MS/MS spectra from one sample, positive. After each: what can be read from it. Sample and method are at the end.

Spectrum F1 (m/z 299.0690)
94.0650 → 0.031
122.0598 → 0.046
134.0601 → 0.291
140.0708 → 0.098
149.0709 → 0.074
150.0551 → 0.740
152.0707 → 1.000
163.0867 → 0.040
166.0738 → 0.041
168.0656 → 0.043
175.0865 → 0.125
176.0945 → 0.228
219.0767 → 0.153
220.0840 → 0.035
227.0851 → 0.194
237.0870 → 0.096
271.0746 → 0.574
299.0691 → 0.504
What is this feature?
Best formula C12H14N2O5S as [M+H]+; not identified further. Retention time: 3.9 min.
Assigned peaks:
m/z 299.0691 C12H15N2O5S+ (precursor)
m/z 271.0746 C11H15N2O4S+ (CO lost)
m/z 237.0870 C11H13N2O4+ (CH2OS lost)
m/z 227.0851 C10H15N2O2S+ (C2O3 lost)
m/z 219.0767 C11H11N2O3+ (CH4O2S lost)
m/z 176.0945 C10H12N2O+•
m/z 175.0865 C10H11N2O+ (C2H4O4S lost)
m/z 168.0656 C8H10NO3+ (C4H5NO2S lost)
m/z 152.0707 C8H10NO2+ (C4H5NO3S lost)
m/z 150.0551 C8H8NO2+ (C4H7NO3S lost)
m/z 149.0709 C8H9N2O+ (C4H6O4S lost)
m/z 140.0708 C7H10NO2+ (C5H5NO3S lost)
m/z 134.0601 C8H8NO+ (C4H7NO4S lost)
m/z 122.0598 C7H8NO+ (C5H7NO4S lost)

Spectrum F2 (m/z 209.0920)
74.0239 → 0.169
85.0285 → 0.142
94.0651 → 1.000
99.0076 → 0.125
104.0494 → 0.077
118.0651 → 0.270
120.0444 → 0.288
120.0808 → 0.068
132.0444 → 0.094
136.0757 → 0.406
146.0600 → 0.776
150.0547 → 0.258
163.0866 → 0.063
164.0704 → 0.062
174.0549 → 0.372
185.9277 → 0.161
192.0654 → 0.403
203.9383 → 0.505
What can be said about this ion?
[M+H]+, C10H12N2O3, Nc1ccccc1C(=O)CC(N)C(=O)O, Kynurenine [level 2] Stereochemistry is not determined. Class: Organic oxygen compounds > Organooxygen compounds. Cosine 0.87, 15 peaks. Retention time: 3.8 min.
Assigned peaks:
m/z 192.0654 C10H10NO3+ (NH3 lost)
m/z 174.0549 C10H8NO2+ (H2O + NH3 lost)
m/z 164.0704 C9H10NO2+ (CH3NO lost)
m/z 163.0866 C9H11N2O+ (CH2O2 lost)
m/z 150.0547 C8H8NO2+ (C2H5NO lost)
m/z 146.0600 C9H8NO+ (CH5NO2 lost)
m/z 136.0757 C8H10NO+ (piece *CC(=O)c1ccccc1N)
m/z 132.0444 C8H6NO+ (C2H7NO2 lost)
m/z 120.0444 C7H6NO+ (piece *C(=O)c1ccccc1N)
m/z 118.0651 C8H8N+ (C2H5NO3 lost)
m/z 104.0494 C7H6N+ (C3H7NO3 lost)
m/z 99.0076 C4H3O3+ (C6H10N2 lost)
m/z 94.0651 C6H8N+ (piece *c1ccccc1N)
m/z 74.0239 C2H4NO2+ (C8H9NO lost)

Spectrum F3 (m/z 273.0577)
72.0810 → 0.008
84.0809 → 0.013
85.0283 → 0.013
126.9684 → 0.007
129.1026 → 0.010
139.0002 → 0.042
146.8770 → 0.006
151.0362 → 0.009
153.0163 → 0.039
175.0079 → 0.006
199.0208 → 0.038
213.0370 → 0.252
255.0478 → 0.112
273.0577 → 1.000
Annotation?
Likely formula C9H14O8 ([M+Na]+, ion C9H14NaO8+). Retention time: 3.4 min.
Chance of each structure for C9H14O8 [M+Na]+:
O=C1OC(C(O)CO)C(OCC(O)CO)=C1O (0.11)
something else (0.89)
Assigned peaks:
m/z 273.0577 C9H14NaO8+ (precursor)
m/z 255.0478 C9H12NaO7+ (H2O lost)
m/z 213.0370 C7H10NaO6+ (C2H4O2 lost)
m/z 199.0208 C6H8NaO6+ (C3H6O2 lost)
m/z 153.0163 C5H6NaO4+ (C4H8O4 lost)
m/z 139.0002 C4H4NaO4+ (C5H10O4 lost)
m/z 85.0283 C4H5O2+ (C5H9NaO6 lost)

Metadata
Organism: Solanum lycopersicum
Instrument: Q Exactive
Sample: method: Scherzo column, positive ESI, Q Exactive; time: 3 days post planting; extract: methanol-water (1:1); material: Seedling
Project: Tomato Endophyte Positive Mode
